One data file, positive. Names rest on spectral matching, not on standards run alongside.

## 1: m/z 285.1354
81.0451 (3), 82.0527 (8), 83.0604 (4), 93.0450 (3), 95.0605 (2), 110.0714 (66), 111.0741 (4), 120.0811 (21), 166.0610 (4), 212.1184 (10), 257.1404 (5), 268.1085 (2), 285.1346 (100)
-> Composition C15H17N4O2+; not identified further. Likely class: Carboxylic acids and derivatives. Retention time: 1.0 min.
Annotated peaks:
  285.1346 precursor
  257.1404 C14H17N4O+ loss of CO
  212.1184 C13H14N3+ loss of C2H3NO2
  166.0610 C7H8N3O2+ loss of C8H9N
  120.0811 C8H10N+ loss of C7H7N3O2
  110.0714 C5H8N3+ loss of C10H9NO2
  93.0450 C5H5N2+ loss of C10H12N2O2
  83.0604 C4H7N2+
Chance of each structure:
  CYCLO(-HIS-PHE), O=C1NC(Cc2cnc[nH]2)C(=O)NC1Cc1ccccc1 as [M+H]+ (0.49)
  Phe-his, NC(Cc1ccccc1)C(=O)NC(Cc1cnc[nH]1)C(=O)O as [M+H-H2O]+ (0.14)
  not listed (0.37)

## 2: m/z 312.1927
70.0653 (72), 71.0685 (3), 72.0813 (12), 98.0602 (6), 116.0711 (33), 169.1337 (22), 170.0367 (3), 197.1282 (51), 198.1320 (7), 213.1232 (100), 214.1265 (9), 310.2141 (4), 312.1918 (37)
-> Neutral formula C15H25N3O4 ([M+H]+); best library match Val-pro-pro, SMILES CC(C)C(N)C(=O)N1CCCC1C(=O)N1CCCC1C(=O)O. Belongs to Organic Polymers > Polypeptides. Retention time: 1.1 min.
Annotated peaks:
  312.1918 precursor
  213.1232 C10H17N2O3+ loss of C5H9NO
  197.1282 C10H17N2O2+ loss of C5H9NO2
  169.1337 C9H17N2O+ loss of C6H9NO3
  116.0711 C5H10NO2+ loss of C10H16N2O2
  72.0813 C4H10N+ valine immonium
  70.0653 C4H8N+ pyrrolinium (proline/pyrrolidine immonium)

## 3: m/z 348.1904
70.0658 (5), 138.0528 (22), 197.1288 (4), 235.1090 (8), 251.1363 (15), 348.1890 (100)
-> Ion C16H27N3NaO4+, likely [M+Na]+ of C16H27N3O4; structure open. Retention time: 1.1 min.
Annotated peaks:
  348.1890 precursor
  251.1363 C11H20N2NaO3+ loss of C5H7NO
  197.1288 C10H17N2O2+ loss of C6H10NNaO2
  138.0528 C5H9NNaO2+
  70.0658 C4H8N+
Chance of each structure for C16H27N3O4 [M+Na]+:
  Leu-Pro-Pro, CC(C)CC(N)C(=O)N1CCCC1C(=O)N1CCCC1C(=O)O (0.14)
  Ile-Pro-Pro, CCC(C)C(N)C(=O)N1CCCC1C(=O)N1CCCC1C(=O)O (0.13)
  Pro-Leu-Pro, CC(C)CC(NC(=O)C1CCCN1)C(=O)N1CCCC1C(=O)O (0.07)
  Pro-Ile-Pro, CCC(C)C(NC(=O)C1CCCN1)C(=O)N1CCCC1C(=O)O (0.07)
  not listed (0.59)

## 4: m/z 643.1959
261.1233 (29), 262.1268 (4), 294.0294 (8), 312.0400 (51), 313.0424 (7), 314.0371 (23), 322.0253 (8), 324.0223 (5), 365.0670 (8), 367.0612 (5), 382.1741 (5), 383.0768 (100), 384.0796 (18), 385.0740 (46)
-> No annotation. Retention time: 2.0 min.

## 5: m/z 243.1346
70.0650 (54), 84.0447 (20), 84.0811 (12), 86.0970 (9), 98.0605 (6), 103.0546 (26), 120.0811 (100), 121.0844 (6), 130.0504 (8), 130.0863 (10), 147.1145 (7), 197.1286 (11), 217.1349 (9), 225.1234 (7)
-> Composition C11H19N2O4+; not identified further. Likely class: Carboxylic acids and derivatives. Retention time: 2.6 min.
Annotated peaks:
  225.1234 C11H17N2O3+ loss of H2O
  197.1286 C10H17N2O2+ loss of CH2O2
  130.0863 C6H12NO2+ loss of C5H7NO2
  130.0504 C5H8NO3+ loss of C6H11NO
  120.0811 C8H10N+ loss of C3H9NO4
  103.0546 C8H7+ loss of C3H12N2O4
  98.0605 C5H8NO+ loss of C6H11NO3
  86.0970 C5H12N+ loss of C6H7NO4
  84.0811 C5H10N+ loss of C6H9NO4
  84.0447 C4H6NO+ loss of C7H13NO3
  70.0650 C4H8N+ loss of C7H11NO4

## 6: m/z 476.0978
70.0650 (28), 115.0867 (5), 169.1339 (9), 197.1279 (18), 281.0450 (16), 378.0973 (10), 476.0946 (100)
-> Ion C17H25Cl2N3NaO7+, likely [M+Na]+ of C17H25Cl2N3O7; structure open. This ion alone may not settle the call. Retention time: 3.1 min.
Annotated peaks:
  476.0946 precursor
  197.1279 C10H17N2O2+
  169.1339 C9H17N2O+
  115.0867 C5H11N2O+
  70.0650 C4H8N+

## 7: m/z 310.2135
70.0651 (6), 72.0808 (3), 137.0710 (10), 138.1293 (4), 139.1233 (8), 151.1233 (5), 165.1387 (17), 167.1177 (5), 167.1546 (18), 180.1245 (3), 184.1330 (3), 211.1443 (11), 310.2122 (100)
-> Composition C16H28N3O3+; not identified further. Retention time: 3.4 min.
Annotated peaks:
  310.2122 precursor
  211.1443 C11H19N2O2+ loss of C5H9NO
  184.1330 C10H18NO2+ loss of C6H10N2O
  167.1546 C10H19N2+ loss of C6H9NO3
  167.1177 C9H15N2O+ loss of C7H13NO2
  165.1387 C10H17N2+ loss of C6H11NO3
  151.1233 C9H15N2+ loss of C7H13NO3
  139.1233 C8H15N2+ loss of C8H13NO3
  137.0710 C7H9N2O+ loss of C9H19NO2
  72.0808 C4H10N+
  70.0651 C4H8N+

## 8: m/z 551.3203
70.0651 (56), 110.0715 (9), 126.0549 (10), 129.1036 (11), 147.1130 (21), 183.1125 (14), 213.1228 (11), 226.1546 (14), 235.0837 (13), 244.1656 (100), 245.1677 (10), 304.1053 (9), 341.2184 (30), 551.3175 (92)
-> Ion C26H43N6O7+, likely [M+H]+ of C26H42N6O7; structure open. Likely class: Polypeptides. Retention time: 3.5 min.
Annotated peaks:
  551.3175 precursor
  341.2184 C16H29N4O4+
  244.1656 C11H22N3O3+
  226.1546 C11H20N3O2+
  213.1228 C10H17N2O3+
  183.1125 C9H15N2O2+
  147.1130 C6H15N2O2+
  126.0549 C6H8NO2+
  110.0715 C5H8N3+
  70.0651 C4H8N+
Chance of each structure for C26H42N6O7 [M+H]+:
  CC(C)C(NC(=O)C1CCC(=O)N1)C(=O)N1CCCC1C(=O)N1CCCC1C(=O)NC(CCCCN)C(=O)O (in silico) (0.15)
  not listed (0.85)

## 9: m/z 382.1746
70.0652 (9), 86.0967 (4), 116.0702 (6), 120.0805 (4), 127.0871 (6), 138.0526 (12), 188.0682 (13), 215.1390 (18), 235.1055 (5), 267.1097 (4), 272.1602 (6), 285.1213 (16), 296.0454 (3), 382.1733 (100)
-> Ion C19H25N3NaO4+, likely [M+Na]+ of C19H25N3O4; structure open. Likely class: Polypeptides. Retention time: 3.7 min.
Annotated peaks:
  382.1733 precursor
  285.1213 C14H18N2NaO3+ loss of C5H7NO
  272.1602 C12H22N3O4+ loss of C7H3Na
  267.1097 C14H16N2NaO2+ loss of C5H9NO2
  235.1055 C10H16N2NaO3+ loss of C9H9NO
  215.1390 C10H19N2O3+ loss of C9H6NNaO
  188.0682 C9H11NNaO2+ loss of C10H14N2O2
  138.0526 C5H9NNaO2+
  127.0871 C6H11N2O+
  120.0805 C8H10N+
  116.0702 C5H10NO2+
  86.0967 C5H12N+
  70.0652 C4H8N+
Chance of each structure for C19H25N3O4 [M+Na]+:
  Phe-Pro-Pro, NC(Cc1ccccc1)C(=O)N1CCCC1C(=O)N1CCCC1C(=O)O (0.18)
  Pro-Phe-Pro, O=C(NC(Cc1ccccc1)C(=O)N1CCCC1C(=O)O)C1CCCN1 (0.10)
  Pro-Pro-Phe, O=C(O)C(Cc1ccccc1)NC(=O)C1CCCN1C(=O)C1CCCN1 (0.06)
  not listed (0.66)

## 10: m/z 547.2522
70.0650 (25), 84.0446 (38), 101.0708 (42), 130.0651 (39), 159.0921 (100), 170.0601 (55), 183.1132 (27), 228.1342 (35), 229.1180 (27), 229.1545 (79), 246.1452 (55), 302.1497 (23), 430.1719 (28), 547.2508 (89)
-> Ion C25H35N6O8+, likely [M+H]+ of C25H34N6O8; structure open. Likely class: Polypeptides. Retention time: 4.0 min.
Annotated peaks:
  547.2508 precursor
  430.1719 C20H24N5O6+ loss of C5H11NO2
  302.1497 C16H20N3O3+
  246.1452 C10H20N3O4+
  229.1545 C11H21N2O3+
  229.1180 C10H17N2O4+
  228.1342 C10H18N3O3+
  183.1132 C9H15N2O2+
  170.0601 C11H8NO+
  159.0921 C10H11N2+
  130.0651 C9H8N+
  101.0708 C4H9N2O+
  84.0446 C4H6NO+
  70.0650 C4H8N+
Chance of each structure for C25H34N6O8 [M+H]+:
  CC(C)C(NC(=O)C(CCC(N)=O)NC(=O)C(CC(=O)O)NC(=O)C(N)Cc1c[nH]c2ccccc12)C(=O)O (in silico) (0.22)
  not listed (0.78)

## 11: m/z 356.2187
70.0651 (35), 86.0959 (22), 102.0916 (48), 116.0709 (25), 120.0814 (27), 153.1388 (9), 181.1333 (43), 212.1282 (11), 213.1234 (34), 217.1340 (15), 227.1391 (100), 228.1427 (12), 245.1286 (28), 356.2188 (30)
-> Ion C17H30N3O5+, likely [M+H]+ of C17H29N3O5; structure open. Likely class: Carboxylic acids and derivatives. Retention time: 4.1 min.
Annotated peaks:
  356.2188 precursor
  245.1286 C14H17N2O2+ loss of C3H13NO3
  227.1391 C11H19N2O3+ loss of C6H11NO2
  213.1234 C10H17N2O3+ loss of C7H13NO2
  212.1282 C11H18NO3+ loss of C6H12N2O2
  181.1333 C10H17N2O+ loss of C7H13NO4
  153.1388 C9H17N2+
  120.0814 C8H10N+
  116.0709 C5H10NO2+
  102.0916 C5H12NO+
  86.0959 C5H12N+
  70.0651 C4H8N+

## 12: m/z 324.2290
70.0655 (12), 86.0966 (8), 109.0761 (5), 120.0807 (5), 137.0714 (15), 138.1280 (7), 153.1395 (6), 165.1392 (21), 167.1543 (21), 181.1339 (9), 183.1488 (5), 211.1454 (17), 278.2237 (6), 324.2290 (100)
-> Composition C17H30N3O3+; not identified further. Likely class: Carboxylic acids and derivatives. Retention time: 4.2 min.
Annotated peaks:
  324.2290 precursor
  278.2237 C16H28N3O+ loss of CH2O2
  183.1488 C10H19N2O+ loss of C7H11NO2
  181.1339 C10H17N2O+ loss of C7H13NO2
  167.1543 C10H19N2+ loss of C7H11NO3
  165.1392 C10H17N2+ loss of C7H13NO3
  153.1395 C9H17N2+ loss of C8H13NO3
  138.1280 C9H16N+ loss of C8H14N2O3
  137.0714 C7H9N2O+ loss of C10H21NO2
  120.0807 C8H10N+
  109.0761 C6H9N2+
  86.0966 C5H12N+
  70.0655 C4H8N+

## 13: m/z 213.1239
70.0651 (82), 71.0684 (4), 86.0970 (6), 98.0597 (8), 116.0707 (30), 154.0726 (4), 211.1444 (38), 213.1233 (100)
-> Ion C10H17N2O3+, likely [M+H]+ of C10H16N2O3; structure open. Likely class: Carboxylic acids and derivatives. Retention time: 4.3 min.
Annotated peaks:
  213.1233 precursor
  116.0707 C5H10NO2+ loss of C5H7NO
  98.0597 C5H8NO+ loss of C5H9NO2
  86.0970 C5H12N+ loss of C5H5NO3
  70.0651 C4H8N+ loss of C6H9NO3
Chance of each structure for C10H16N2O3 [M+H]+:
  Pro-Pro, O=C(O)C1CCCN1C(=O)C1CCCN1 (0.49)
  not listed (0.51)

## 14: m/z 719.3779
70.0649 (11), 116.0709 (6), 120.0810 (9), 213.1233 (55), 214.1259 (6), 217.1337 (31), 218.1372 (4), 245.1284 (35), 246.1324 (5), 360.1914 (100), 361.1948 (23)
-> Composition C38H51N6O8+; not identified further. Likely class: Polypeptides. Retention time: 4.3 min.
Annotated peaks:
  360.1914 C19H26N3O4+
  245.1284 C14H17N2O2+
  217.1337 C13H17N2O+
  213.1233 C10H17N2O3+
  120.0810 C8H10N+
  116.0709 C5H10NO2+
  70.0649 C4H8N+

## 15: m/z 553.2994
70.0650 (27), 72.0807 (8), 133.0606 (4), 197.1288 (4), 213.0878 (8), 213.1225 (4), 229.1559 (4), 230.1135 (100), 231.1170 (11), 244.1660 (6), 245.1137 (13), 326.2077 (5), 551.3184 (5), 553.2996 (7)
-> Ion C25H41N6O8+, likely [M+H]+ of C25H40N6O8; structure open. Retention time: 4.5 min.
Annotated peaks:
  553.2996 precursor
  326.2077 C16H28N3O4+
  245.1137 C10H17N2O5+
  244.1660 C11H22N3O3+
  230.1135 C9H16N3O4+
  197.1288 C10H17N2O2+
  72.0807 C4H10N+
  70.0650 C4H8N+
Chance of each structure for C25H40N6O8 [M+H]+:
  CCC(C)C(NC(=O)C1CCC(=O)N1)C(=O)NC(C(=O)N1CCCC1C(=O)NC(CC(N)=O)C(=O)O)C(C)C (in silico) (0.16)
  CC(C)CC(NC(=O)C1CCC(=O)N1)C(=O)NC(C(=O)N1CCCC1C(=O)NC(CC(N)=O)C(=O)O)C(C)C (in silico) (0.03)
  not listed (0.81)

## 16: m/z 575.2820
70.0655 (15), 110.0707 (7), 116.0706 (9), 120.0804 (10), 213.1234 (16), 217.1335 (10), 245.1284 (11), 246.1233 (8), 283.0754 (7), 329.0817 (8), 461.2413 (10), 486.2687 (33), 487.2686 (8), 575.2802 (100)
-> Ion C25H40N6NaO8+, likely [M+Na]+ of C25H40N6O8; structure open. This ion alone may not settle the call. Retention time: 4.5 min.
Annotated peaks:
  575.2802 precursor
  486.2687 C23H37N5NaO5+ loss of C2H3NO3
  461.2413 C23H33N4O6+ loss of C2H7N2NaO2
  329.0817 C8H14N6NaO7+
  246.1233 C13H16N3O2+
  245.1284 C14H17N2O2+
  217.1335 C13H17N2O+
  213.1234 C10H17N2O3+
  120.0804 C8H10N+
  116.0706 C5H10NO2+
  110.0707 C5H8N3+
  70.0655 C4H8N+

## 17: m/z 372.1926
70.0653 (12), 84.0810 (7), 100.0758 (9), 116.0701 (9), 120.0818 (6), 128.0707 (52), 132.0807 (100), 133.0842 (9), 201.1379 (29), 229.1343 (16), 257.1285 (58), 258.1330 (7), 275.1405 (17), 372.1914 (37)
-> Ion C20H26N3O4+, likely [M+H]+ of C20H25N3O4; structure open. Likely class: Carboxylic acids and derivatives. Retention time: 4.7 min.
Annotated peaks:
  372.1914 precursor
  257.1285 C15H17N2O2+ loss of C5H9NO2
  229.1343 C14H17N2O+ loss of C6H9NO3
  201.1379 C13H17N2+ loss of C7H9NO4
  132.0807 C9H10N+
  128.0707 C6H10NO2+
  120.0818 C8H10N+
  116.0701 C5H10NO2+
  100.0758 C5H10NO+
  84.0810 C5H10N+
  70.0653 C4H8N+

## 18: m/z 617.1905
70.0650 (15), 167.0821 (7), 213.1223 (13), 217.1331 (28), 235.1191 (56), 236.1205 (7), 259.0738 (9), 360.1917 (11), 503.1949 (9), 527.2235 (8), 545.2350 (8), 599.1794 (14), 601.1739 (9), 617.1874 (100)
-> Ion C27H28F3N8O4S+; neutral C27H27F3N8O4S, RDBE 17; structure open. Retention time: 4.7 min.
Annotated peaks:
  617.1874 precursor
  601.1739 C27H26F3N7O4S+•
  599.1794 C27H26F3N8O3S+ loss of H2O
  527.2235 C26H28F3N7O2+•
  235.1191 C11H15N4O2+
  70.0650 C4H8N+

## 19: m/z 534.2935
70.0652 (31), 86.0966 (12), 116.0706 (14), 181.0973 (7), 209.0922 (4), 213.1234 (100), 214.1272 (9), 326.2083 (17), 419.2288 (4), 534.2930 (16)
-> Ion C26H40N5O7+, likely [M+H]+ of C26H39N5O7; structure open. Retention time: 4.8 min.
Annotated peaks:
  534.2930 precursor
  419.2288 C21H31N4O5+ loss of C5H9NO2
  326.2083 C16H28N3O4+
  213.1234 C10H17N2O3+
  181.0973 C9H13N2O2+
  116.0706 C5H10NO2+
  86.0966 C5H12N+
  70.0652 C4H8N+

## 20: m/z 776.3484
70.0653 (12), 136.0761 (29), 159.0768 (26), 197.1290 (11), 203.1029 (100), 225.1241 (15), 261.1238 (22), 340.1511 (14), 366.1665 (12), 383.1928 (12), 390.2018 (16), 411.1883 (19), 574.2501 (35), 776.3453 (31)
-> Ion C35H50N7O13+, likely [M+H]+ of C35H49N7O13; structure open. Likely class: Polypeptides. Retention time: 4.8 min.
Annotated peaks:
  776.3453 precursor
  411.1883 C18H27N4O7+
  390.2018 C20H28N3O5+
  261.1238 C14H17N2O3+
  225.1241 C11H17N2O3+
  203.1029 C8H15N2O4+
  197.1290 C10H17N2O2+
  159.0768 C6H11N2O3+
  136.0761 C8H10NO+
  70.0653 C4H8N+
Chance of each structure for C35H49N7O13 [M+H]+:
  CC(C)CC(NC(=O)C1CCC(=O)N1)C(=O)NC(CC(=O)O)C(=O)NC(C)C(=O)NC(Cc1ccc(O)cc1)C(=O)N1CCCC1C(=O)NC(CO)C(=O)O (in silico) (0.15)
  not listed (0.85)

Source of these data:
Organism: Burkholderia
Acquired on: impact
This injection: medium: LB; strain: Burkholderia multivorans CF-1; extract: solid-phase extraction; time: 48 h
Dataset: Burkholderia trimethoprim LB
Tags: Burkholderia, Trimethoprim
